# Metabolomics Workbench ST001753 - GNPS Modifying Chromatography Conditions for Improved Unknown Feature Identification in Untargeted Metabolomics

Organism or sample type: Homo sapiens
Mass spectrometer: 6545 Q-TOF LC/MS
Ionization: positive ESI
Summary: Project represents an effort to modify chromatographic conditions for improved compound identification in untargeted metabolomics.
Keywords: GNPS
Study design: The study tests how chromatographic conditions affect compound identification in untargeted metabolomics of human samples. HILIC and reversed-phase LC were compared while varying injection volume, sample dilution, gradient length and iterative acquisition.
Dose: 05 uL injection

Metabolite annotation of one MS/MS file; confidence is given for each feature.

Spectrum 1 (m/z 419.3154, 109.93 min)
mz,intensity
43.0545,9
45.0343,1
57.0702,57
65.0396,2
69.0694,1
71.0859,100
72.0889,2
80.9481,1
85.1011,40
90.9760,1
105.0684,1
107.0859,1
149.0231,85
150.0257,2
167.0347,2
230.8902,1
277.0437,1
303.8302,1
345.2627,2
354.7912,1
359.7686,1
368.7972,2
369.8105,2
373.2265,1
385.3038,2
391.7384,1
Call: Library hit: Bis(3,5,5-trimethylhexyl) phthalate; C26H42O4; [M+H]+; CC(CCOC(=O)c1ccccc1C(=O)OCCC(C)CC(C)(C)C)CC(C)(C)C. The isomer Maxacalcitol (C=C1C(=CC=C2CCCC3(C)C2CCC3C(C)OCCC(C)(C)O)CC(O)CC1O) fits about as well.
Fragment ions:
- 167.0347: C8H7O4+
- 149.0231: C8H5O3+
- 85.1011: C6H13+
- 71.0859: C5H11+
- 57.0702: C4H9+
- 43.0545: C3H7+

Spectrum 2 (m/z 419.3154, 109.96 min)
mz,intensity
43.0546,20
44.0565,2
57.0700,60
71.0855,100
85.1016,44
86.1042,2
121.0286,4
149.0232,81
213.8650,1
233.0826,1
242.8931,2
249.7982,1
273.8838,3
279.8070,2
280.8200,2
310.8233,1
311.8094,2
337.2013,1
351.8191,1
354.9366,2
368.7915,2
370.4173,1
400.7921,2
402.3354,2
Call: Bis(3,5,5-trimethylhexyl) phthalate, C26H42O4, [M+H]+, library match (level 2). SMILES CC(CCOC(=O)c1ccccc1C(=O)OCCC(C)CC(C)(C)C)CC(C)(C)C The spectrum does not separate it from Diisononyl phthalate (CC(C)CCCCCCOC(=O)c1ccccc1C(=O)OCCCCCCC(C)C).
Fragment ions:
- 149.0232: C8H5O3+
- 85.1016: C6H13+
- 71.0855: C5H11+
- 57.0700: C4H9+
- 43.0546: C3H7+

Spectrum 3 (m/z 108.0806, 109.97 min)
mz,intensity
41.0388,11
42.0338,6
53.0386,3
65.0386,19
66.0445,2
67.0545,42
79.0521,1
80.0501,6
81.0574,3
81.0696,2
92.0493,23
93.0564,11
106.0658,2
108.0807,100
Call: Level 2: 2,6-Dimethylpyridine | C7H9N | [M+H]+ | Cc1cccc(C)n1. Class: Organoheterocyclic compounds > Pyridines and derivatives.
Fragment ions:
- 108.0807: precursor
- 93.0564: C6H7N+•
- 92.0493: C6H6N+ (CH4 lost)
- 80.0501: C5H6N+ (C2H4 lost)
- 67.0545: C5H7+ (C2H3N lost)
- 65.0386: C5H5+ (C2H5N lost)
- 42.0338: C2H4N+ (C5H6 lost)
- 41.0388: C3H5+ (C4H5N lost)

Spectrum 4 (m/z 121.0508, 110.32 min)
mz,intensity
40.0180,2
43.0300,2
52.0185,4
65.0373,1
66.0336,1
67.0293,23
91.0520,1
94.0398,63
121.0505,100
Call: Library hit: Purine; C5H4N4; [M+H]+; c1ncc2nc[nH]c2n1. (Imidazopyrimidines).
Fragment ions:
- 121.0505: precursor
- 94.0398: C4H4N3+ (HCN lost)
- 67.0293: C3H3N2+ (C2H2N2 lost)
- 52.0185: C3H2N+ (C2H3N3 lost)
- 40.0180: C2H2N+ (C3H3N3 lost)

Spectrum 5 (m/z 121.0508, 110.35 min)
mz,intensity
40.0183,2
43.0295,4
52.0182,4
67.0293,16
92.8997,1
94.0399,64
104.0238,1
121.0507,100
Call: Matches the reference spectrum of Purine. Formula C5H4N4, ion [M+H]+, structure c1ncc2nc[nH]c2n1. Belongs to Organoheterocyclic compounds / Imidazopyrimidines.
Fragment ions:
- 121.0507: precursor
- 94.0399: C4H4N3+ (HCN lost)
- 67.0293: C3H3N2+ (C2H2N2 lost)
- 52.0182: C3H2N+ (C2H3N3 lost)
- 40.0183: C2H2N+ (C3H3N3 lost)

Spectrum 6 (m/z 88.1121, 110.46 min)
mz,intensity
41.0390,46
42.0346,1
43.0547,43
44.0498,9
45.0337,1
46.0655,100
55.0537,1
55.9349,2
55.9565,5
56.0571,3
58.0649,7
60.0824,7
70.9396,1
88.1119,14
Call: Ion formula probably C5H14N+. Likely class: Organonitrogen compounds. Confidence 0.89.
Fragment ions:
- 88.1119: precursor
- 58.0649: C3H8N+ (C2H6 lost)
- 46.0655: C2H8N+ (C3H6 lost)
- 44.0498: C2H6N+ (C3H8 lost)
- 43.0547: C3H7+ (C2H7N lost)
- 41.0390: C3H5+ (C2H9N lost)

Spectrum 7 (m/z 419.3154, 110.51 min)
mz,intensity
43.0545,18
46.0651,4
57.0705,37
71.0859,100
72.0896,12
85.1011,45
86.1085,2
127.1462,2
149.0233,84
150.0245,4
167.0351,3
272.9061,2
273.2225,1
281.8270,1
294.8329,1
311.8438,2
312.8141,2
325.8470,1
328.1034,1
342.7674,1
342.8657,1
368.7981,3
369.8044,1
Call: Neutral formula C26H42O4 ([M+H]+); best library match Bis(3,5,5-trimethylhexyl) phthalate, SMILES CC(CCOC(=O)c1ccccc1C(=O)OCCC(C)CC(C)(C)C)CC(C)(C)C. A positional isomer or stereoisomer could give the same spectrum.
Fragment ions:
- 149.0233: C8H5O3+
- 85.1011: C6H13+
- 71.0859: C5H11+
- 57.0705: C4H9+
- 43.0545: C3H7+

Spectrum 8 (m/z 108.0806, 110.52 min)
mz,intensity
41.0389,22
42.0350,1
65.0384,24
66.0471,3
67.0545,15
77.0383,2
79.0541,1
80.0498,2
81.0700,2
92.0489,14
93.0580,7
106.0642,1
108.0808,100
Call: C7H9N, seen as [M+H]+. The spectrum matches 2,6-Dimethylpyridine, Cc1cccc(C)n1 (MSI level 2). (Organoheterocyclic compounds / Pyridines and derivatives).
Fragment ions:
- 108.0808: precursor
- 93.0580: C6H7N+•
- 92.0489: C6H6N+ (CH4 lost)
- 80.0498: C5H6N+ (C2H4 lost)
- 79.0541: C6H7+ (CH3N lost)
- 67.0545: C5H7+ (C2H3N lost)
- 65.0384: C5H5+ (C2H5N lost)
- 41.0389: C3H5+ (C4H5N lost)

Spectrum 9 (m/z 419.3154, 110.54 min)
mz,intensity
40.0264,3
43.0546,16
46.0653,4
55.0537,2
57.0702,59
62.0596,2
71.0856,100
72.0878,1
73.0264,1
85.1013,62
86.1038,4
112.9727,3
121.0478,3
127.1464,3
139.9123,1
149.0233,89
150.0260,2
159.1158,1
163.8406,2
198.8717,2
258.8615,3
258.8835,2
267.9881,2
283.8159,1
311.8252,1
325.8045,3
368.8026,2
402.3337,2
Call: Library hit: Bis(3,5,5-trimethylhexyl) phthalate; C26H42O4; [M+H]+; CC(CCOC(=O)c1ccccc1C(=O)OCCC(C)CC(C)(C)C)CC(C)(C)C. Could also be Maxacalcitol (C=C1C(=CC=C2CCCC3(C)C2CCC3C(C)OCCC(C)(C)O)CC(O)CC1O).
Fragment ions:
- 149.0233: C8H5O3+
- 85.1013: C6H13+
- 71.0856: C5H11+
- 57.0702: C4H9+
- 43.0546: C3H7+

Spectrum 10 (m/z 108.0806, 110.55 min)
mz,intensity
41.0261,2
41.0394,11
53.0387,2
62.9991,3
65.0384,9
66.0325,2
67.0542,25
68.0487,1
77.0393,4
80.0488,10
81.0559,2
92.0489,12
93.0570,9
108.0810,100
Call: The ion is C7H10N+. Likely class: Pyridines and derivatives. Confidence 1.00.
Fragment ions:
- 108.0810: precursor
- 93.0570: C6H7N+•
- 92.0489: C6H6N+ (CH4 lost)
- 80.0488: C5H6N+ (C2H4 lost)
- 77.0393: C6H5+ (CH5N lost)
- 68.0487: C4H6N+ (C3H4 lost)
- 67.0542: C5H7+ (C2H3N lost)
- 65.0384: C5H5+ (C2H5N lost)
- 53.0387: C4H5+ (C3H5N lost)
- 41.0394: C3H5+ (C4H5N lost)

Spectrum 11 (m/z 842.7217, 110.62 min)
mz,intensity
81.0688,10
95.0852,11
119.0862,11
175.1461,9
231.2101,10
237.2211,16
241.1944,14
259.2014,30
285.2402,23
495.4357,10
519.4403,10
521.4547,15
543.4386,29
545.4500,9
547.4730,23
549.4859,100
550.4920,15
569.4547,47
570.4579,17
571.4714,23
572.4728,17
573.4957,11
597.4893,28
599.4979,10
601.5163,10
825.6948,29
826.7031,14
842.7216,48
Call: Lipid: TG 50:5 (C53H92O6, [M+NH4]+).
Fragment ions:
- 842.7216: precursor
- 826.7031: C53H94O6+•
- 825.6948: C53H93O6+ (NH3 lost)
- 601.5163: C39H69O4+
- 571.4714: C37H63O4+
- 569.4547: C37H61O4+
- 549.4859: C35H65O4+
- 547.4730: C35H63O4+
- 543.4386: C35H59O4+
- 521.4547: C33H61O4+
- 519.4403: C33H59O4+
- 241.1944: C18H25+
- 237.2211: C16H29O+
- 231.2101: C17H27+
- 119.0862: C9H11+
- 95.0852: C7H11+
- 81.0688: C6H9+

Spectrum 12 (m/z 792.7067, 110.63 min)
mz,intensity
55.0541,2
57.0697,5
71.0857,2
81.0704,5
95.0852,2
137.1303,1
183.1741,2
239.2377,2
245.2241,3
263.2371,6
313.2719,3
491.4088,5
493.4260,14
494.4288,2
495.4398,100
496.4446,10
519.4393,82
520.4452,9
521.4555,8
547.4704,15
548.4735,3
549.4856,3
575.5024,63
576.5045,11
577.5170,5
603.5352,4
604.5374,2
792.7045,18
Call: triacylglycerol; TG 46:2; C49H90O6; [M+NH4]+.
Fragment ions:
- 792.7045: precursor
- 577.5170: C37H69O4+
- 575.5024: C37H67O4+
- 547.4704: C35H63O4+
- 521.4555: C33H61O4+
- 519.4393: C33H59O4+
- 495.4398: C31H59O4+
- 493.4260: C31H57O4+
- 491.4088: C31H55O4+
- 263.2371: C18H31O+
- 81.0704: C6H9+
- 57.0697: C4H9+

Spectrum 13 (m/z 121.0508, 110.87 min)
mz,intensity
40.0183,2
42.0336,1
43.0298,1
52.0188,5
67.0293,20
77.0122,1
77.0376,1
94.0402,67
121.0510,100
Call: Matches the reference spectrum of Purine. Formula C5H4N4, ion [M+H]+, structure n1cnc2[nH]cnc2c1. Class: Organoheterocyclic compounds > Imidazopyrimidines.
Fragment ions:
- 121.0510: precursor
- 94.0402: C4H4N3+ (HCN lost)
- 67.0293: C3H3N2+ (C2H2N2 lost)
- 52.0188: C3H2N+ (C2H3N3 lost)
- 40.0183: C2H2N+ (C3H3N3 lost)

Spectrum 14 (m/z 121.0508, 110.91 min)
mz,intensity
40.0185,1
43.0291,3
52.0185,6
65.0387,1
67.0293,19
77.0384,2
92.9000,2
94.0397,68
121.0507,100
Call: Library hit: Purine; C5H4N4; [M+H]+; c1ncc2nc[nH]c2n1. Class: Imidazopyrimidines.
Fragment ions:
- 121.0507: precursor
- 94.0397: C4H4N3+ (HCN lost)
- 67.0293: C3H3N2+ (C2H2N2 lost)
- 52.0185: C3H2N+ (C2H3N3 lost)
- 40.0185: C2H2N+ (C3H3N3 lost)

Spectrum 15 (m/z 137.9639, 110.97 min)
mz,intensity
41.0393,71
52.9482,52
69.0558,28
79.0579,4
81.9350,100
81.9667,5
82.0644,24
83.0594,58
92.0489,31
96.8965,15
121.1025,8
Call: No annotation.

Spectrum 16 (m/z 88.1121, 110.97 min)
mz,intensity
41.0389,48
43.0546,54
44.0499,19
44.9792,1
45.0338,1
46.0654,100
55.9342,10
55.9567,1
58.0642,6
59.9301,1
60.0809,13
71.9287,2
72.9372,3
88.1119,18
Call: Ion formula probably C5H14N+. Likely class: Organonitrogen compounds. Confidence 0.89.
Fragment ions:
- 88.1119: precursor
- 60.0809: C3H10N+ (C2H4 lost)
- 58.0642: C3H8N+ (C2H6 lost)
- 46.0654: C2H8N+ (C3H6 lost)
- 44.0499: C2H6N+ (C3H8 lost)
- 43.0546: C3H7+ (C2H7N lost)
- 41.0389: C3H5+ (C2H9N lost)

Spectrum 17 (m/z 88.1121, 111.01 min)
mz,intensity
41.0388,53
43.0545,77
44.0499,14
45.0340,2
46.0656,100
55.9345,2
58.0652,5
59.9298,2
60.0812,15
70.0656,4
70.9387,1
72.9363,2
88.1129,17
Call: Ion formula probably C5H14N+. Likely class: Organonitrogen compounds. Confidence 0.89.
Fragment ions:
- 88.1129: precursor
- 60.0812: C3H10N+ (C2H4 lost)
- 58.0652: C3H8N+ (C2H6 lost)
- 46.0656: C2H8N+ (C3H6 lost)
- 44.0499: C2H6N+ (C3H8 lost)
- 43.0545: C3H7+ (C2H7N lost)
- 41.0388: C3H5+ (C2H9N lost)

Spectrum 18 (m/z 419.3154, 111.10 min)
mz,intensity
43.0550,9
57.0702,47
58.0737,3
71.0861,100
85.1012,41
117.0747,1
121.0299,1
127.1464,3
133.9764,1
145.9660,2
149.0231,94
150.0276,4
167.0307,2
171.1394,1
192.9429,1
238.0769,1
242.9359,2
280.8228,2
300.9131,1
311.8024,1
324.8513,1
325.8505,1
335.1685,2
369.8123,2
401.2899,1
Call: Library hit: Bis(3,5,5-trimethylhexyl) phthalate; C26H42O4; [M+H]+; CC(C)(C)CC(C)CCOC(=O)c1ccccc1C(=O)OCCC(C)CC(C)(C)C. Could also be Maxacalcitol (C=C1C(=CC=C2CCCC3(C)C2CCC3C(C)OCCC(C)(C)O)CC(O)CC1O).
Fragment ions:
- 149.0231: C8H5O3+
- 85.1012: C6H13+
- 71.0861: C5H11+
- 57.0702: C4H9+
- 43.0550: C3H7+

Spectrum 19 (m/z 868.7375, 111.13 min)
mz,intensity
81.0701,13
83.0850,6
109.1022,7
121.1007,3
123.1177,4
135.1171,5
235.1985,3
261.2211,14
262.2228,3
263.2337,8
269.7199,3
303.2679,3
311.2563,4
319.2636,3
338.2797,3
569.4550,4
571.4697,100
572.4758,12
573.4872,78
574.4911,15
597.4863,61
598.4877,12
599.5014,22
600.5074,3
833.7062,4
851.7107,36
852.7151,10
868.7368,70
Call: Level 3: TG 52:6 | C55H94O6 | [M+NH4]+. Sum composition; the individual chains are not resolved.
Fragment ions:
- 868.7368: precursor
- 851.7107: C55H95O6+ (NH3 lost)
- 599.5014: C39H67O4+
- 597.4863: C39H65O4+
- 573.4872: C37H65O4+
- 571.4697: C37H63O4+
- 569.4550: C37H61O4+
- 261.2211: C18H29O+
- 135.1171: C10H15+
- 83.0850: C6H11+
- 81.0701: C6H9+

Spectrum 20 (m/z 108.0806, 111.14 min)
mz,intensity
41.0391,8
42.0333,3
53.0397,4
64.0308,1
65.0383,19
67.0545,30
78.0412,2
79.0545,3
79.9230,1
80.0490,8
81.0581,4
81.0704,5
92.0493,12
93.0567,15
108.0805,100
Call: Level 2: 2,6-Dimethylpyridine | C7H9N | [M+H]+ | Cc1cccc(C)n1 Ambiguous: 3,5-Dimethylpyridine (Cc1cncc(C)c1) fits too. Belongs to Organoheterocyclic compounds > Pyridines and derivatives.
Fragment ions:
- 108.0805: precursor
- 93.0567: C6H7N+•
- 92.0493: C6H6N+ (CH4 lost)
- 80.0490: C5H6N+ (C2H4 lost)
- 79.0545: C6H7+ (CH3N lost)
- 67.0545: C5H7+ (C2H3N lost)
- 65.0383: C5H5+ (C2H5N lost)
- 42.0333: C2H4N+ (C5H6 lost)
- 41.0391: C3H5+ (C4H5N lost)

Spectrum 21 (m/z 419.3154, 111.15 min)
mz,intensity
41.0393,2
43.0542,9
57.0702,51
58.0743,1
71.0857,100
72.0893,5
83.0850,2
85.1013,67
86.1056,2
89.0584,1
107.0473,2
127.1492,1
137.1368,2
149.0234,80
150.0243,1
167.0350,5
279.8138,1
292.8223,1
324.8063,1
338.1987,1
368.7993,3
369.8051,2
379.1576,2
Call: [M+H]+, C26H42O4, CC(CCOC(=O)c1ccccc1C(=O)OCCC(C)CC(C)(C)C)CC(C)(C)C, Bis(3,5,5-trimethylhexyl) phthalate [level 2] Regioisomers cannot be ruled out by MS2.
Fragment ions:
- 149.0234: C8H5O3+
- 85.1013: C6H13+
- 71.0857: C5H11+
- 57.0702: C4H9+
- 43.0542: C3H7+

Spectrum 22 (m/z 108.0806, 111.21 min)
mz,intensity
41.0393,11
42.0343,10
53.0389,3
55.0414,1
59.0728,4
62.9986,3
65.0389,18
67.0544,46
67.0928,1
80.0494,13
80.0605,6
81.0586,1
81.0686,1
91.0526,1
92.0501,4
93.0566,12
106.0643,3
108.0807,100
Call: The ion is C7H10N+. Likely class: Pyridines and derivatives. Confidence 1.00.
Fragment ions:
- 108.0807: precursor
- 93.0566: C6H7N+•
- 92.0501: C6H6N+ (CH4 lost)
- 80.0494: C5H6N+ (C2H4 lost)
- 67.0544: C5H7+ (C2H3N lost)
- 65.0389: C5H5+ (C2H5N lost)
- 53.0389: C4H5+ (C3H5N lost)
- 42.0343: C2H4N+ (C5H6 lost)
- 41.0393: C3H5+ (C4H5N lost)
